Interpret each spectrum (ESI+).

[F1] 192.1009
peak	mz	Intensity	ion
1	106.064	8	C7H8N+ loss of C4H6O2
2	107.048	9	C7H7O+ loss of C4H7NO
3	108.078	22
4	122.059	17	C7H8NO+ loss of C4H6O
5	134.060	54	C8H8NO+ loss of C3H6O
6	139.061	9
7	150.091	62	C9H12NO+ loss of C2H2O
8	164.070	11	C9H10NO2+ loss of C2H4
9	181.074	35
10	192.102	100	precursor
Best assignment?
The ion is C11H14NO2+. Likely class: Pyridines and derivatives. Retention 2.6 min.

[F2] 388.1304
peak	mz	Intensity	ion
1	124.086	10	C6H10N3+
2	159.066	19	C8H7N4+
3	201.088	90
4	202.094	11
5	203.104	39	C9H11N6+
6	204.043	18
7	217.082	100	C9H9N6O+
8	218.083	11
9	234.086	16
10	388.133	22	precursor
Best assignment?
Ion C15H18N9O2S+, likely [M+H]+ of C15H17N9O2S; structure open. Likely class: Benzene and substituted derivatives. Retention 2.6 min.
Structure candidates for C15H17N9O2S [M+H]+, most likely first: Cc1cc(C)nc(NS(=O)(=O)c2ccc(Nc3nc(N)nc(N)n3)cc2)n1 (in silico) 0.14; something else 0.86

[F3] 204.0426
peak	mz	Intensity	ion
1	81.044	11	C4H5N2+
2	95.060	66	C5H7N2+
3	105.044	6	C6H5N2+ loss of H5NO3S
4	107.058	16
5	122.071	51	C6H8N3+ loss of H2O3S
6	123.074	5
7	124.086	5	C6H10N3+ loss of SO3
8	125.070	18	C6H9N2O+ loss of HNO2S
9	186.033	74	C6H8N3O2S+ loss of H2O
10	204.043	100	precursor
Annotation?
Ion C6H10N3O3S+, likely [M+H]+ of C6H9N3O3S; structure open. Retention 2.9 min.

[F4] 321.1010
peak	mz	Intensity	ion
1	108.044	25
2	123.078	27
3	124.086	65	C6H10N3+ (piece *Nc1nc(C)cc(C)n1)
4	134.059	100	C8H8NO+ (piece *c1ccc(NC(C)=O)cc1)
5	186.032	37	C6H8N3O2S+ (piece *S(=O)(=O)Nc1nc(C)cc(C)n1)
6	198.021	39	C8H8NO3S+ (piece *S(=O)(=O)c1ccc(NC(C)=O)cc1)
7	204.043	49	C6H10N3O3S+
8	213.112	11	C12H13N4+
9	255.123	44	C14H15N4O+ loss of H2O2S
10	321.101	76	precursor
What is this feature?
Level 2: N4-Acetylsulfamethazine | C14H16N4O3S | [M+H]+ | CC(=O)Nc1ccc(S(=O)(=O)Nc2nc(C)cc(C)n2)cc1 A positional isomer or stereoisomer could give the same spectrum. Compound class: Benzenoids / Benzene and substituted derivatives. Retention 3.4 min.

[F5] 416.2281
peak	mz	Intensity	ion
1	102.092	4	C5H12NO+
2	115.038	7	C5H7O3+
3	123.116	19	C9H15+
4	145.047	5
5	159.064	30	C7H11O4+
6	202.107	18	C9H16NO4+
7	216.122	100	C10H18NO4+
8	217.126	11
9	242.138	6	C12H20NO4+
10	416.228	15	precursor
What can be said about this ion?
Ion C20H34NO8+, likely [M+H]+ of C20H33NO8; structure open. Retention 3.4 min.
Structure candidates for C20H33NO8 [M+H]+, most likely first: COC(=O)CCC(=O)OCCN1C(C)(C)CC(OC(=O)CCC(=O)O)CC1(C)C (in silico) 0.17; something else 0.83

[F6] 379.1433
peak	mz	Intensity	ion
1	108.044	40	C6H6NO+
2	124.086	17	C6H10N3+
3	156.011	100	C6H6NO2S+
4	164.118	42	C9H14N3+
5	188.118	73	C11H14N3+
6	206.128	51	C11H16N3O+
7	244.074	25	C9H14N3O3S+
8	279.090	15	C12H15N4O2S+
9	319.121	25	C15H19N4O2S+ loss of C2H4O2
10	361.134	22	C17H21N4O3S+ loss of H2O
Annotation?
Ion C17H23N4O4S+, likely [M+H]+ of C17H22N4O4S; structure open. Likely class: Benzene and substituted derivatives. Retention 3.7 min.

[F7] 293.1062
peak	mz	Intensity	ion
1	92.049	11	C6H6N+
2	108.044	37	C6H6NO+
3	136.086	13	C7H10N3+
4	138.102	100	C7H12N3+
5	139.105	7
6	156.010	32	C6H6NO2S+
7	200.048	23	C7H10N3O2S+ loss of C6H7N
8	218.059	44
9	227.129	17	C13H15N4+ loss of H2O2S
10	293.106	13	precursor
Best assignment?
Ion C13H17N4O2S+, likely [M+H]+ of C13H16N4O2S; structure open. Likely class: Benzene and substituted derivatives. Retention 3.9 min.
Structure candidates for C13H16N4O2S [M+H]+, most likely first: 4-amino-N-(4,5,6-trimethylpyrimidin-2-yl)benzenesulfonamide, Cc1nc(NS(=O)(=O)c2ccc(N)cc2)nc(C)c1C 0.18; CCc1cc(C)nc(NS(=O)(=O)c2ccc(N)cc2)n1 0.08; something else 0.74

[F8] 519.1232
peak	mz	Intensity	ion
1	108.044	48	C6H6NO+
2	124.086	59	C6H10N3+
3	140.016	25	C6H6NOS+
4	156.011	27	C6H6NO2S+
5	165.995	49	C7H4NO2S+
6	239.093	28
7	305.070	88
8	354.022	29
9	396.043	100
10	519.123	53	precursor
Annotation?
Ion C20H23N8O5S2+, likely [M+H]+ of C20H22N8O5S2; structure open. Likely class: Benzene and substituted derivatives. Retention 3.9 min.
Structure candidates for C20H22N8O5S2 [M+H]+, most likely first: Cc1cc(C)nc(NS(=O)(=O)c2ccc(NC(=O)Nc3ccc(S(=O)(=O)N=C(N)N)cc3)cc2)n1 (in silico) 0.16; something else 0.84

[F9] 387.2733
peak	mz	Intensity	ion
1	178.119	21	C9H17NNaO+
2	179.127	2
3	196.131	1
4	202.105	2
5	205.130	100	C10H18N2NaO+
6	206.134	10
7	207.137	1
8	223.139	2
Annotation?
The ion is C20H36N4NaO2+. Retention 4.1 min.

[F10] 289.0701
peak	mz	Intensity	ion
1	117.032	7	C8H5O+
2	123.047	4
3	135.042	17	C8H7O2+
4	145.027	8	C9H5O2+
5	145.048	7
6	153.017	100	C7H5O4+
7	154.019	8
8	163.038	42	C9H7O3+
9	287.054	20
10	289.069	12	precursor
Annotation?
[M+H]+, C15H12O6, Oc1cc(O)cc2c1C(=O)CC(c1ccc(O)c(O)c1)O2, Eriodictyol [level 2] Alternative with the same formula: O=C1c2cc(O)cc(O)c2OCC1c1ccc(O)c(O)c1. Class: Flavonoids. Retention 4.4 min.

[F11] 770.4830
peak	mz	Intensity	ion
1	199.143	8	C10H19N2O2+
2	245.128	6	C14H17N2O2+
3	326.208	6
4	342.177	4	C14H24N5O5+
5	376.224	13
6	473.276	100
7	474.279	33
8	475.281	6
9	572.346	6	C30H46N5O6+
10	770.483	7	precursor
Identity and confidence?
Ion C40H64N7O8+, likely [M+H]+ of C40H63N7O8; structure open. Likely class: Polypeptides. Retention 4.8 min.
Structure candidates for C40H63N7O8 [M+H]+, most likely first: CC(C)CC(NC(=O)C(Cc1ccccc1)NC(=O)C1CCCN1C(=O)C1CCCN1C(=O)C(NC(=O)C(NC(=O)C(N)C(C)C)C(C)C)C(C)C)C(=O)O (in silico) 0.15; something else 0.85

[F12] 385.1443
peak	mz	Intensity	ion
1	124.086	7	C6H10N3+
2	186.033	9
3	198.102	100
4	199.106	17
5	200.118	24	C12H14N3+
6	204.043	12
7	214.097	70	C12H12N3O+
8	215.100	9
9	319.166	7	C18H19N6+ loss of H2O2S
10	385.144	15	precursor
What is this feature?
Ion C18H21N6O2S+, likely [M+H]+ of C18H20N6O2S; structure open. Likely class: Benzene and substituted derivatives. Retention 4.9 min.
Structure candidates for C18H20N6O2S [M+H]+, most likely first: Cc1cc(C)nc(Nc2ccc(S(=O)(=O)Nc3nc(C)cc(C)n3)cc2)n1 (in silico) 0.23; something else 0.77

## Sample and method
MS platform: maXis
Run type: blank
Method: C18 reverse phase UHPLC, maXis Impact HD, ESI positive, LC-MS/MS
Title: GFOP - Food - Italy - Italy plate1
